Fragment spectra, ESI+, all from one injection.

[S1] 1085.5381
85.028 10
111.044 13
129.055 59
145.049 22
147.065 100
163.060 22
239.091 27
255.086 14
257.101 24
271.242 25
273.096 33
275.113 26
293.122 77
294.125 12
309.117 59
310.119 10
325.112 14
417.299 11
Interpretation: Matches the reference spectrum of Capsianoside ii. Formula C50H84O25, ion [M+H]+, structure C=CC(C)(CCC=C(C)CCC=C(C)CCC=C(C)COC1OC(C)C(O)C(OC2OC(COC3OC(C)C(O)C(O)C3O)C(O)C(O)C2O)C1O)OC1OC(CO)C(O)C(O)C1OC1OC(CO)C(O)C(O)C1O. No standard was run, so an isomer is possible. Belongs to Prenol lipids. Eluted at 299 s.
Peak formulas, by exact mass: m/z 85.028 C4H5O2+; m/z 111.044 C6H7O2+; m/z 129.055 C6H9O3+; m/z 145.049 C6H9O4+; m/z 147.065 C6H11O4+; m/z 163.060 C6H11O5+; m/z 239.091 C12H15O5+; m/z 255.086 C12H15O6+; m/z 257.101 C12H17O6+; m/z 271.242 C20H31+; m/z 273.096 C12H17O7+; m/z 275.113 C12H19O7+; m/z 293.122 C12H21O8+; m/z 309.117 C12H21O9+; m/z 417.299 C26H41O4+

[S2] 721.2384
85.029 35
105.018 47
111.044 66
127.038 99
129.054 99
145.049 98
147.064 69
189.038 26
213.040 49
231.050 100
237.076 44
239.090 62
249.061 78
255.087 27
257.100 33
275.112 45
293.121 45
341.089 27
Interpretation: Likely formula C27H44O22 ([M+H]+, ion C27H45O22+). Class: Organooxygen compounds. Eluted at 302 s.
Peak formulas, by exact mass: m/z 85.029 C4H5O2+; m/z 105.018 C3H5O4+; m/z 111.044 C6H7O2+; m/z 127.038 C6H7O3+; m/z 129.054 C6H9O3+; m/z 145.049 C6H9O4+; m/z 147.064 C6H11O4+; m/z 213.040 C9H9O6+; m/z 231.050 C9H11O7+; m/z 237.076 C12H13O5+; m/z 249.061 C9H13O8+; m/z 255.087 C12H15O6+; m/z 275.112 C12H19O7+

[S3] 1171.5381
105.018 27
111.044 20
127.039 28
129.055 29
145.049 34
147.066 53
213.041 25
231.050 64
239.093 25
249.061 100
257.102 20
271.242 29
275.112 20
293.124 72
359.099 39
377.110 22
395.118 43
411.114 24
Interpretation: Composition C53H87O28+; not identified further. Eluted at 304 s.
Peak formulas, by exact mass: m/z 105.018 C3H5O4+; m/z 111.044 C6H7O2+; m/z 127.039 C6H7O3+; m/z 129.055 C6H9O3+; m/z 145.049 C6H9O4+; m/z 147.066 C6H11O4+; m/z 231.050 C9H11O7+; m/z 249.061 C9H13O8+; m/z 257.102 C12H17O6+; m/z 271.242 C20H31+; m/z 275.112 C12H19O7+; m/z 293.124 C12H21O8+; m/z 395.118 C15H23O12+; m/z 411.114 C15H23O13+

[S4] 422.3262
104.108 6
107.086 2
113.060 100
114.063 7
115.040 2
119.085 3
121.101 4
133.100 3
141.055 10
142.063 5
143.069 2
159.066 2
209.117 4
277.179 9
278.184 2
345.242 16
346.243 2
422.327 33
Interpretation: Composition C25H44NO4+; not identified further. Class: Prenol lipids. Eluted at 315 s.
Peak formulas, by exact mass: m/z 113.060 C6H9O2+; m/z 121.101 C9H13+; m/z 141.055 C7H9O3+; m/z 209.117 C12H17O3+; m/z 277.179 C17H25O3+; m/z 345.242 C22H33O3+; m/z 422.327 C25H44NO4+ precursor

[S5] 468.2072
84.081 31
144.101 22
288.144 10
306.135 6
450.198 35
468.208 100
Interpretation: C19H34NO12+ fits the precursor and fragments; [M+H]+ of C19H33NO12. Structure not assigned. Eluted at 315 s.
Peak formulas, by exact mass: m/z 84.081 C5H10N+; m/z 144.101 C7H14NO2+; m/z 288.144 C13H22NO6+; m/z 306.135 C16H20NO5+; m/z 450.198 C19H32NO11+; m/z 468.208 C19H34NO12+ precursor

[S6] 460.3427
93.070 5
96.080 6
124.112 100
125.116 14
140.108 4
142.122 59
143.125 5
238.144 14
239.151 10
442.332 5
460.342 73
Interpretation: Composition C28H46NO4+; not identified further. Eluted at 324 s.
Peak formulas, by exact mass: m/z 93.070 C7H9+; m/z 96.080 C6H10N+; m/z 124.112 C8H14N+; m/z 140.108 C8H14NO+; m/z 142.122 C8H16NO+; m/z 238.144 C13H20NO3+; m/z 442.332 C28H44NO3+; m/z 460.342 C28H46NO4+ precursor

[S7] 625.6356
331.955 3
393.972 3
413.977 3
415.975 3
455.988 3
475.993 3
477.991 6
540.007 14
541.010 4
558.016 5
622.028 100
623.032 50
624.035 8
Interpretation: Not annotated. Eluted at 328 s.

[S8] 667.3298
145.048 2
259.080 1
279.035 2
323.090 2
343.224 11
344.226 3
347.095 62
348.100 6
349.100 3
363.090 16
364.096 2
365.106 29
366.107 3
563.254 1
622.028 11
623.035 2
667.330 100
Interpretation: Likely formula C32H52O13 ([M+Na]+, ion C32H52NaO13+). Class: Prenol lipids. Eluted at 333 s.
Peak formulas, by exact mass: m/z 343.224 C20H32NaO3+; m/z 347.095 C12H20NaO10+; m/z 363.090 C12H20NaO11+; m/z 667.330 C32H52NaO13+ precursor

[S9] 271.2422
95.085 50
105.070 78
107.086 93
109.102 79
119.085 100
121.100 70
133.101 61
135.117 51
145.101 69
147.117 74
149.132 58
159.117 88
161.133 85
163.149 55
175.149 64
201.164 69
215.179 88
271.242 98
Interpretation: Composition C20H31+; not identified further. Eluted at 341 s.
Peak formulas, by exact mass: m/z 95.085 C7H11+; m/z 105.070 C8H9+; m/z 107.086 C8H11+; m/z 109.102 C8H13+; m/z 119.085 C9H11+; m/z 121.100 C9H13+; m/z 133.101 C10H13+; m/z 135.117 C10H15+; m/z 145.101 C11H13+; m/z 147.117 C11H15+; m/z 149.132 C11H17+; m/z 159.117 C12H15+; m/z 161.133 C12H17+; m/z 163.149 C12H19+; m/z 175.149 C13H19+; m/z 201.164 C15H21+; m/z 215.179 C16H23+; m/z 271.242 C20H31+ precursor

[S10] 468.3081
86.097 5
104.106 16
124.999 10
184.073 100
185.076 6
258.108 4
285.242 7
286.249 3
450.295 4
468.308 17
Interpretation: Lipid: LPC 14:0 (C22H46NO7P, [M+H]+). Eluted at 385 s.
Peak formulas, by exact mass: m/z 86.097 C5H12N+; m/z 104.106 C5H14NO+; m/z 124.999 C2H6O4P+; m/z 184.073 C5H15NO4P+; m/z 285.242 C17H33O3+; m/z 468.308 C22H47NO7P+ precursor

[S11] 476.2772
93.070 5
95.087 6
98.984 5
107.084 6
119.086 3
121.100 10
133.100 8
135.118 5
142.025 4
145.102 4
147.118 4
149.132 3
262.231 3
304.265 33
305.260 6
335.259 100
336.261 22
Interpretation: lysophosphatidylethanolamine; LPE 18:3; C23H42NO7P; [M+H]+. Double-bond position and branching are not determined. Eluted at 390 s.
Peak formulas, by exact mass: m/z 93.070 C7H9+; m/z 98.984 H4O4P+; m/z 135.118 C10H15+; m/z 145.102 C11H13+; m/z 335.259 C21H35O3+

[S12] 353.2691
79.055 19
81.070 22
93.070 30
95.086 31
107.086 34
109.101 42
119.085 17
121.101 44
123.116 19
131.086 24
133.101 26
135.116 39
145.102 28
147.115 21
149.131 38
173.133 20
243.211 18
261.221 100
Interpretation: Likely formula C21H36O4 ([M+H]+, ion C21H37O4+). Class: Fatty Acyls. Eluted at 413 s.
Peak formulas, by exact mass: m/z 79.055 C6H7+; m/z 81.070 C6H9+; m/z 93.070 C7H9+; m/z 95.086 C7H11+; m/z 107.086 C8H11+; m/z 109.101 C8H13+; m/z 119.085 C9H11+; m/z 121.101 C9H13+; m/z 123.116 C9H15+; m/z 131.086 C10H11+; m/z 133.101 C10H13+; m/z 135.116 C10H15+; m/z 149.131 C11H17+; m/z 173.133 C13H17+; m/z 243.211 C18H27+; m/z 261.221 C18H29O+

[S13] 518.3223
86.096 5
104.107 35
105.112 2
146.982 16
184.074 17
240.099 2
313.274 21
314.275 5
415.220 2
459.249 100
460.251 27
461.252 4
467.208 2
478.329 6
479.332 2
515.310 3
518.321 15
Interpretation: Level 3: C24H50NO7P | [M+Na]+ | LPC 16:0 or isomer. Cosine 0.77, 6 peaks. Eluted at 423 s.
Peak formulas, by exact mass: m/z 86.096 C5H12N+; m/z 104.107 C5H14NO+; m/z 146.982 C2H5NaO4P+; m/z 313.274 C19H37O3+; m/z 459.249 C21H41NaO7P+

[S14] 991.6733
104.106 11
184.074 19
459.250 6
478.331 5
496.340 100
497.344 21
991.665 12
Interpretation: Composition C48H101N2O14P2+; not identified further. Class: Glycerophospholipids. Eluted at 423 s.
Peak formulas, by exact mass: m/z 184.074 C5H15NO4P+; m/z 478.331 C31H44NO3+; m/z 496.340 C24H51NO7P+; m/z 991.665 C48H101N2O14P2+ precursor

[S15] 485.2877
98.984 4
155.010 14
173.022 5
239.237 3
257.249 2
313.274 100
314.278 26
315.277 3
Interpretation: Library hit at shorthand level: LPG 16:0 | C22H45O9P | [M+H]+. The spectrum gives chain length, not branching or attachment site. (lysophosphatidylglycerol). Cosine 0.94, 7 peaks. Eluted at 431 s.
Peak formulas, by exact mass: m/z 155.010 C3H8O5P+; m/z 239.237 C16H31O+; m/z 313.274 C19H37O3+

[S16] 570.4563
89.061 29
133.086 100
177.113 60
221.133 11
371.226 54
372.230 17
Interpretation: Likely formula C29H60O9 ([M+NH4]+, ion C29H64NO9+). Class: Organooxygen compounds. Eluted at 489 s.
Peak formulas, by exact mass: m/z 89.061 C4H9O2+; m/z 133.086 C6H13O3+; m/z 177.113 C8H17O4+; m/z 221.133 C17H17+
Structure candidates for C29H60O9 [M+NH4]+, most likely first: CCCCCCCCCCCC(C)OCCOCCOCCOCCOCCOCCOCCOCCO (0.26); CCCCCCCCCCCCCOCCOCCOCCOCCOCCOCCOCCOCCO (0.14); CCCCCCCCCCC(CC)OCCOCCOCCOCCOCCOCCOCCOCCO (in silico) (0.04); CCCCCCC(CCCCCC)OCCOCCOCCOCCOCCOCCOCCOCCO (in silico) (0.03); none of these (0.53)

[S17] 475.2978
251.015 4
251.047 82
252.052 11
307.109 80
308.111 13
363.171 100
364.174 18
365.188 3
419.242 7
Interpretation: Likely formula C28H43O4P ([M+H]+, ion C28H44O4P+). Class: Organic phosphoric acids and derivatives. Eluted at 505 s.
Peak formulas, by exact mass: m/z 251.047 C12H12O4P+; m/z 307.109 C16H20O4P+; m/z 363.171 C20H28O4P+
Structure candidates for C28H43O4P [M+H]+, most likely first: bis(2,4-ditert-butylphenyl) hydrogen phosphate, CC(C)(C)c1ccc(OP(=O)(O)Oc2ccc(C(C)(C)C)cc2C(C)(C)C)c(C(C)(C)C)c1 (0.30); bis(2,6-ditert-butylphenyl) hydrogen phosphate, CC(C)(C)c1cccc(C(C)(C)C)c1OP(=O)(O)Oc1c(C(C)(C)C)cccc1C(C)(C)C (0.07); CC(C)(C)CC(C)(C)c1ccc(OP(=O)(O)Oc2ccc(C(C)(C)CC(C)(C)C)cc2)cc1 (0.04); bis(3,5-ditert-butylphenyl) hydrogen phosphate, CC(C)(C)c1cc(OP(=O)(O)Oc2cc(C(C)(C)C)cc(C(C)(C)C)c2)cc(C(C)(C)C)c1 (0.03); none of these (0.56)

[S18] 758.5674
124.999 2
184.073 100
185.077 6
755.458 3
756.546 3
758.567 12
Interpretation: Level 3: PC 34:2 | C42H80NO8P | [M+H]+. Sum composition; the individual chains are not resolved. Eluted at 593 s.
Peak formulas, by exact mass: m/z 184.073 C5H15NO4P+; m/z 758.567 C42H81NO8P+ precursor

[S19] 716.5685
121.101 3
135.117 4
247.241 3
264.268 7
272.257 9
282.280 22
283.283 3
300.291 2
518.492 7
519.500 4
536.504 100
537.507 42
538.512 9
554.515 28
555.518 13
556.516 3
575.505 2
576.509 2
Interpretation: Likely formula C40H77NO9 ([M+H]+, ion C40H78NO9+). Class: Sphingolipids. Eluted at 608 s.
Peak formulas, by exact mass: m/z 264.268 C18H34N+; m/z 282.280 C18H36NO+; m/z 518.492 C34H64NO2+; m/z 536.504 C34H66NO3+; m/z 554.515 C34H68NO4+

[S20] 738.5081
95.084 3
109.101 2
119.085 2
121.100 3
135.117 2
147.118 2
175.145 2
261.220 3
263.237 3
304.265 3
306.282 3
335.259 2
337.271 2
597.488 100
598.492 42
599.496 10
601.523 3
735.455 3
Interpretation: phosphatidylethanolamine; PE 36:5; C41H72NO8P; [M+H]+. Eluted at 608 s.
Peak formulas, by exact mass: m/z 597.488 C39H65O4+

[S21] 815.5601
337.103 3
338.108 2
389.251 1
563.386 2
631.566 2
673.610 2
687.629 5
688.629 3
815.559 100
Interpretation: No annotation. Eluted at 621 s.

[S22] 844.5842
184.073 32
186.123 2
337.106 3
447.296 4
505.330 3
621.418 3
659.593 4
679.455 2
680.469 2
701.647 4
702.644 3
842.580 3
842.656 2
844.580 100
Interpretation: Formula only (level 4): ion C49H83NO8P+; adduct uncertain. Eluted at 633 s.
Peak formulas, by exact mass: m/z 184.073 C5H15NO4P+; m/z 844.580 C49H83NO8P+ precursor

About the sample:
Source given for the study: food metagenome
Acquired on: maXis
Preparation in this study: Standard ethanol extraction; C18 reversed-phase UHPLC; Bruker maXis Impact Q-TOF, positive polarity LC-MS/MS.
Sample: method: C18 RP-UHPLC, positive mode, maXis Impact; extract: ethanol; treatment: raw; material: green chili pepper
Dataset: GFOP - Food - Plate12 fruit vegetable
